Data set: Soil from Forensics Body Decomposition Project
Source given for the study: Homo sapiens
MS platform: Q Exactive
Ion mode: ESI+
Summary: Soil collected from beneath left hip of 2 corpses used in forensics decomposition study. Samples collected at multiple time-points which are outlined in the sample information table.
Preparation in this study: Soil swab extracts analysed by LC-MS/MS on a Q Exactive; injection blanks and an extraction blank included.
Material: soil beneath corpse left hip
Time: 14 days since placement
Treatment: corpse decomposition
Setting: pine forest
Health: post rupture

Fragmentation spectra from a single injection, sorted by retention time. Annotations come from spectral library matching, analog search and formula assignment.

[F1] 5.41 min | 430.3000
**50-100%** 166.053 [C5H12NO3S+],366.300 [C22H40NO3+ (loss of CH4OS)]
**10-50%** 75.027 [C3H7S+],84.045 [C4H6NO+],95.086 [C7H11+],102.055 [C4H8NO2+],130.050 [C5H8NO3+],148.060 [C5H10NO4+],149.027 [C5H9O3S+],308.294 [C20H38NO+],320.294 [C21H38NO+],367.303,430.295 [C23H44NO4S+ (precursor)]
**0-10%** 79.055,81.070 [C6H9+],83.086 [C6H11+],93.070 [C7H9+],97.102 [C7H13+],99.081,105.070,107.086 [C8H11+],109.101 [C8H13+],120.081 [C8H10N+],121.101,125.096,126.022 [C2H8NO3S+],133.101,135.044 [C8H7O2+],135.117 [C10H15+],166.084,167.056,189.112,309.298,319.224,321.298,412.289 [C23H42NO3S+ (loss of H2O)]
Assignment: Ion C23H44NO4S+, likely [M+H]+ of C23H43NO4S; structure open.

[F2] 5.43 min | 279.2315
**50-100%** 81.070 [C6H9+],95.086 [C7H11+],109.101 [C8H13+]
**10-50%** 79.055 [C6H7+],83.086 [C6H11+],93.070 [C7H9+],97.102 [C7H13+],107.086 [C8H11+],121.101,123.117 [C9H15+],135.117 [C10H15+],137.132 [C10H17+],149.132 [C11H17+],153.127 [C10H17O+],169.122 [C10H17O2+],233.226 [C17H29+ (loss of CH2O2)],243.211 [C18H27+ (loss of 2 H2O)],261.221 [C18H29O+ (loss of H2O)],279.231 [C18H31O2+ (precursor)]
**0-10%** 82.074,91.055 [C7H7+],96.089,97.065 [C6H9O+],110.105,119.086 [C9H11+],127.112 [C8H15O+],131.086 [C10H11+],133.101,139.112 [C9H15O+],147.117 [C11H15+],149.023,151.148 [C11H19+],163.148 [C12H19+],167.143 [C11H19O+],170.125,173.132
Assignment: Ion formula C18H31O2+; adduct and structure open. Class: Fatty Acyls.

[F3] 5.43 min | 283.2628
**50-100%** 81.070 [C6H9+],83.086 [C6H11+],85.102 [C6H13+],95.086 [C7H11+],97.102 [C7H13+],109.101 [C8H13+],121.101,135.117 [C10H15+],149.132 [C11H17+],247.242 [C18H31+ (loss of 2 H2O)]
**10-50%** 79.055 [C6H7+],93.070 [C7H9+],97.065 [C6H9O+],107.086 [C8H11+],111.081 [C7H11O+],111.117 [C8H15+],115.076 [C6H11O2+],123.117 [C9H15+],125.096,129.091 [C7H13O2+],136.120,137.132 [C10H17+],139.112 [C9H15O+],153.127 [C10H17O+],163.148,167.143 [C11H19O+],177.164,181.158 [C12H21O+],191.179,195.174 [C13H23O+ (loss of C5H12O)],248.245,265.252 [C18H33O+ (loss of H2O)],266.255
**0-10%** 98.105,150.136,209.190 [C14H25O+ (loss of C4H10O)]
Assignment: Ion formula C18H35O2+; adduct and structure open.

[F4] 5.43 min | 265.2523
**50-100%** 95.086 [C7H11+],247.242 [C18H31+ (loss of H2O)],265.252 [C18H33O+ (precursor)]
**10-50%** 81.070 [C6H9+],83.086 [C6H11+],93.070 [C7H9+],97.102 [C7H13+],107.086 [C8H11+],109.101 [C8H13+],111.117 [C8H15+],121.101,123.117 [C9H15+],135.117 [C10H15+],149.132 [C11H17+],163.148 [C12H19+],177.164 [C13H21+ (loss of C5H12O)],248.245
**0-10%** 79.055 [C6H7+],82.074,85.065 [C5H9O+],85.102 [C6H13+],96.089,97.065 [C6H9O+],98.105,99.081 [C6H11O+],111.081 [C7H11O+],122.105,125.096,125.133 [C9H17+],136.120,137.132 [C10H17+],139.112 [C9H15O+],151.148 [C11H19+],153.127 [C10H17O+],165.164 [C12H21+],191.179 [C14H23+ (loss of C4H10O)]
Assignment: Ion formula C18H33O+; adduct and structure open.

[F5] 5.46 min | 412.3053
**50-100%** 130.050 [C5H8NO3+],148.060 [C5H10NO4+]
**10-50%** 84.045 [C4H6NO+],102.055 [C4H8NO2+]
**0-10%** 81.070 [C6H9+],83.086,85.048,93.070,95.086 [C7H11+],97.102,103.059,107.086,109.101,111.117,121.101,131.053,135.117,149.064,149.132,247.242,265.252 [C18H33O+],412.305 [C23H42NO5+ (precursor)]
Assignment: Ion formula C23H42NO5+; adduct and structure open. Class: Carboxylic acids and derivatives.

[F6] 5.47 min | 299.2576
**50-100%** 81.070 [C6H9+],83.086 [C6H11+],95.086 [C7H11+],97.102 [C7H13+],123.117 [C9H15+],141.127 [C9H17O+]
**10-50%** 79.055,91.055 [C7H7+],93.070 [C7H9+],107.086 [C8H11+],109.101 [C8H13+],111.117 [C8H15+],119.086 [C9H11+],121.101,125.133 [C9H17+],133.101,135.117 [C10H15+],137.132 [C10H17+],142.131,147.117 [C11H15+],149.132 [C11H17+],161.132 [C12H17+],163.148 [C12H19+],165.127,175.148,245.226 [C18H29+ (loss of 3 H2O)],253.252,263.237 [C18H31O+ (loss of 2 H2O)],281.247 [C18H33O2+ (loss of H2O)],299.258 [C18H35O3+ (precursor)]
**0-10%** 105.070 [C8H9+],137.096 [C9H13O+],151.112 [C10H15O+],179.143,235.242,246.229
Assignment: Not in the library, but it fragments like FA 18:2 offset by +18.0106 = +H2O. Ion formula C18H35O3+. Treat the relationship as a lead only.

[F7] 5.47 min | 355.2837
**50-100%** 279.232 [C18H31O2+ (loss of C3H8O2)],337.273 [C21H37O3+ (loss of H2O)]
**10-50%** 81.070 [C6H9+],83.086 [C6H11+],93.070 [C7H9+],95.086 [C7H11+],97.102 [C7H13+],107.086 [C8H11+],109.101 [C8H13+],121.101,123.117 [C9H15+],125.096,135.117 [C10H15+],141.127 [C9H17O+],153.127 [C10H17O+],183.138 [C11H19O2+],233.226 [C17H29+],251.237 [C17H31O+],261.221 [C18H29O+ (loss of C3H10O3)],280.235,338.276
**0-10%** 79.055 [C6H7+],97.065 [C6H9O+],119.086 [C9H11+],131.086 [C10H11+],133.101,137.132 [C10H17+],139.112 [C9H15O+],147.117 [C11H15+],149.132 [C11H17+],151.148 [C11H19+],163.148 [C12H19+],169.159 [C11H21O+],179.107 [C11H15O2+],225.148 [C13H21O3+],243.211 [C18H27+]
Assignment: Ion C21H39O4+, likely [M+H]+ of C21H38O4; structure open.

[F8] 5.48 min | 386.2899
**50-100%** 130.050 [C5H8NO3+],148.060 [C5H10NO4+]
**10-50%** 84.045 [C4H6NO+],102.055 [C4H8NO2+]
**0-10%** 81.070 [C6H9+],83.086 [C6H11+],85.048,85.102 [C6H13+],88.040,95.086 [C7H11+],97.102 [C7H13+],99.081,103.059,105.070,107.086,109.101 [C8H13+],111.117,121.101,123.117 [C9H15+],126.022,131.053,135.117,137.132 [C10H17+],149.064,239.236 [C16H31O+],299.258,345.240
Assignment: C21H39NO5, [M+H]+, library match (level 2). SMILES C(CCCCCCCCCCCCC)CC(=O)NC(CCC(=O)O)C(=O)O Branching and double-bond position are not determined by this spectrum.

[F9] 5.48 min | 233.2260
**50-100%** 81.070 [C6H9+],95.086 [C7H11+],121.101,135.117 [C10H15+ (loss of C7H14)],233.226 [C17H29+ (precursor)]
**10-50%** 79.055 [C6H7+],83.086 [C6H11+],93.070 [C7H9+],107.086 [C8H11+],109.101 [C8H13+],122.105,123.117 [C9H15+],136.120,137.132 [C10H17+ (loss of C7H12)],149.132 [C11H17+ (loss of C6H12)],151.148 [C11H19+ (loss of C6H10)],217.195 [C16H25+ (loss of CH4)]
**0-10%** 82.074,91.055 [C7H7+],95.050,96.089,97.065,97.102 [C7H13+],105.070 [C8H9+],108.089,119.086 [C9H11+],133.101,147.117,150.135,161.133,163.148 [C12H19+ (loss of C5H10)],165.163 [C12H21+ (loss of C5H8)],175.149,177.163,191.180 [C14H23+ (loss of C3H6)],215.180
Assignment: Ion formula C17H29+; adduct and structure open.

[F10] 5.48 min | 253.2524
**50-100%** 81.070 [C6H9+],83.086 [C6H11+],95.086 [C7H11+],97.102 [C7H13+],109.101 [C8H13+],123.117 [C9H15+],141.127 [C9H17O+],219.210 [C16H27+ (loss of CH6O)]
**10-50%** 85.102 [C6H13+],86.061,93.070 [C7H9+],97.065 [C6H9O+],100.076,107.086 [C8H11+],111.081 [C7H11O+],111.117 [C8H15+],114.092,121.101,125.096,125.132 [C9H17+],128.107,135.117 [C10H15+],137.132 [C10H17+],139.112 [C9H15O+],149.132,163.148,235.242 [C17H31+ (loss of H2O)],237.221 [C16H29O+ (loss of CH4)],253.252 [C17H33O+ (precursor)]
**0-10%** 124.120,127.112 [C8H15O+],142.124,142.132,151.148 [C11H19+],153.127 [C10H17O+],220.214
Assignment: Ion formula C17H33O+; adduct and structure open. May be an in-source fragment of F6.

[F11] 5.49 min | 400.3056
**50-100%** 130.050 [C5H8NO3+],148.060 [C5H10NO4+]
**10-50%** 81.070 [C6H9+],84.045 [C4H6NO+],95.086 [C7H11+],102.055 [C4H8NO2+],155.106,251.200
**0-10%** 79.055,83.086 [C6H11+],85.029 [C4H5O2+],85.048,85.065,85.102 [C6H13+],93.070,97.102 [C7H13+],99.081,105.070,107.086,109.101 [C8H13+],111.117 [C8H15+],113.096,119.086,121.101,123.117 [C9H15+],125.096,131.053,133.101,135.117,137.132,141.127,149.064,189.112,223.205,269.211,361.234
Assignment: [M+H]+ of C22H41NO5; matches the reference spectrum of C(CC)CCCCCCCCCCCCCC(=O)NC(CCC(=O)O)C(=O)O. The spectrum does not place double bonds or branches.

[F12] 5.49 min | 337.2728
**50-100%** 293.211 [C18H29O3+ (loss of C3H8)]
**10-50%** 321.242 [C20H33O3+ (loss of CH4)],337.273 [C21H37O3+ (precursor)]
**0-10%** 76.076,79.055,81.070 [C6H9+],83.086 [C6H11+],89.060,91.055,93.070 [C7H9+],95.086 [C7H11+],97.065,97.102 [C7H13+],99.081 [C6H11O+],105.070,107.086 [C8H11+],109.101 [C8H13+],119.086,121.101,123.117,125.096,131.085,133.101,135.080,135.117,145.101,147.117,149.132,151.096,153.091,161.132,163.148,177.127,217.143,261.221,275.200 [C18H27O2+ (loss of C3H10O)]
Assignment: Ion formula C21H37O3+; adduct and structure open.

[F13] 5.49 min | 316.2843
**50-100%** 299.258 [C18H35O3+ (loss of NH3)]
**10-50%** 81.069 [C6H9+],83.085 [C6H11+],95.085,97.100,107.084,109.100,111.117 [C8H15+],119.086 [C9H11+],121.101,123.117 [C9H15+],133.101,141.127 [C9H17O+],147.117 [C11H15+],161.132 [C12H17+],245.226 [C18H29+ (loss of H9NO3)],253.252 [C17H33O+ (loss of CH5NO2)],263.237 [C18H31O+ (loss of 2 H2O + NH3)],281.247 [C18H33O2+ (loss of H2O + NH3)],300.261
**0-10%** 93.069,105.069,125.133 [C9H17+],135.117 [C10H15+],137.132 [C10H17+],149.132 [C11H17+],151.112 [C10H15O+],155.143 [C10H19O+],163.148 [C12H19+],165.127 [C11H17O+],175.148,179.143,189.164,193.159,246.230,264.240
Assignment: Ion C18H38NO3+, likely [M+NH4]+ of C18H34O3; structure open.
Possible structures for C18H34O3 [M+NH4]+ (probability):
- FA 18:1+1O, CCCCCCCCC1OC1CCCCCCCC(=O)O: 0.29
- 10-Oxooctadecanoic acid, CCCCCCCCC(=O)CCCCCCCCC(=O)O: 0.25
- 9-Oxooctadecanoic acid, CCCCCCCCCC(=O)CCCCCCCC(=O)O: 0.04
- something else: 0.42

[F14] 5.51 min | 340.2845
**50-100%** 340.284 [C20H38NO3+ (precursor)]
**10-50%** 280.263 [C18H34NO+ (loss of C2H4O2)],298.274 [C18H36NO2+ (loss of C2H2O)],299.277
**0-10%** 81.070 [C6H9+],83.086 [C6H11+],93.070,95.086 [C7H11+],97.102 [C7H13+],107.086 [C8H11+],109.101 [C8H13+],111.117 [C8H15+],119.086,121.101,123.117 [C9H15+],128.143,133.101,135.117 [C10H15+],137.096 [C9H13O+],142.159 [C9H20N+],147.117 [C11H15+],149.132 [C11H17+],151.112,154.122 [C9H16NO+],161.132 [C12H17+],163.148,172.133 [C9H18NO2+],175.148,184.169,245.226 [C18H29+ (loss of C2H9NO3)],263.236 [C18H31O+ (loss of C2H7NO2)],264.240,265.252,281.267,293.211,322.274 [C20H36NO2+ (loss of H2O)]
Assignment: Ion C20H38NO3+, likely [M+H]+ of C20H37NO3; structure open.

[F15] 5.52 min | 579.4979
**50-100%** 81.070 [C6H9+],83.086 [C6H11+],95.086 [C7H11+],97.102 [C7H13+],109.101 [C8H13+]
**10-50%** 79.055 [C6H7+],91.055 [C7H7+],93.070 [C7H9+],97.065 [C6H9O+],99.081 [C6H11O+],105.070 [C8H9+],107.086 [C8H11+],111.081 [C7H11O+],111.117 [C8H15+],119.086 [C9H11+],121.101,123.117 [C9H15+],125.096,125.133 [C9H17+],133.101,135.117 [C10H15+],137.096 [C9H13O+],139.112 [C9H15O+],147.117 [C11H15+],149.132 [C11H17+],151.112 [C10H15O+],161.132 [C12H17+],163.148 [C12H19+],165.127 [C11H17O+],175.148 [C13H19+],179.143 [C12H19O+],245.226 [C18H29+],263.237 [C18H31O+],277.216 [C18H29O2+],281.247 [C18H33O2+],299.258 [C18H35O3+]
Assignment: Ion formula C36H67O5+; adduct and structure open. Another ion of the same compound would help confirm this.

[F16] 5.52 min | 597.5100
**50-100%** 81.070 [C6H9+],83.086 [C6H11+],95.086 [C7H11+],97.102 [C7H13+],109.101 [C8H13+],245.226 [C18H29+],251.200 [C16H27O2+],263.237 [C18H31O+],277.216 [C18H29O2+],281.247 [C18H33O2+],299.258 [C18H35O3+]
**10-50%** 79.055 [C6H7+],93.070 [C7H9+],99.081 [C6H11O+],105.070 [C8H9+],107.086 [C8H11+],111.117 [C8H15+],119.086 [C9H11+],121.101,123.117 [C9H15+],125.096,133.101,135.117 [C10H15+],137.096 [C9H13O+],141.127 [C9H17O+],147.117 [C11H15+],149.132 [C11H17+],151.112 [C10H15O+],155.106 [C9H15O2+],161.132 [C12H17+],163.148 [C12H19+],165.127 [C11H17O+],179.143 [C12H19O+],293.211 [C18H29O3+],295.227 [C18H31O3+],447.347
Assignment: Ion formula C36H69O6+; adduct and structure open.

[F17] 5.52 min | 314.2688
**50-100%** 76.040 [C2H6NO2+]
**10-50%** 81.070 [C6H9+],85.102 [C6H13+],95.086 [C7H11+],109.101 [C8H13+]
**0-10%** 77.043,79.055,83.086 [C6H11+],93.070,96.089,97.102 [C7H13+],99.081,107.086,111.117 [C8H15+],121.101,123.117 [C9H15+],125.096,125.133 [C9H17+],135.117,137.132 [C10H17+],141.127,151.148 [C11H19+],153.127,187.111,189.112,239.237 [C16H31O+ (loss of C2H5NO2)],240.240,245.227,279.231,299.257,314.267 [C18H36NO3+ (precursor)]
Assignment: [M+H]+, C18H35NO3, CCCCCCCCCCCCCCCC(=O)NCC(=O)O, N-palmitoylglycine [level 2] Branching and double-bond position are not determined by this spectrum.

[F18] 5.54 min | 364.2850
**50-100%** 248.201 [C16H26NO+]
**10-50%** 99.081 [C6H11O+],136.112 [C9H14N+],194.190 [C13H24N+],249.204,266.211 [C16H28NO2+ (loss of C6H10O)],346.274 [C22H36NO2+ (loss of H2O)],364.285 [C22H38NO3+ (precursor)]
**0-10%** 79.055,81.070 [C6H9+],83.086,88.113,93.070,95.086,97.102 [C7H13+],100.084,107.086 [C8H11+],109.102,121.101,125.096,126.022,135.080,151.112,153.091,164.106,189.112,192.138 [C12H18NO+],195.193,200.237 [C13H30N+],220.169 [C14H22NO+],221.172,230.189,267.215,275.201,318.279,347.277
Assignment: Ion C22H38NO3+, likely [M+H]+ of C22H37NO3; structure open.
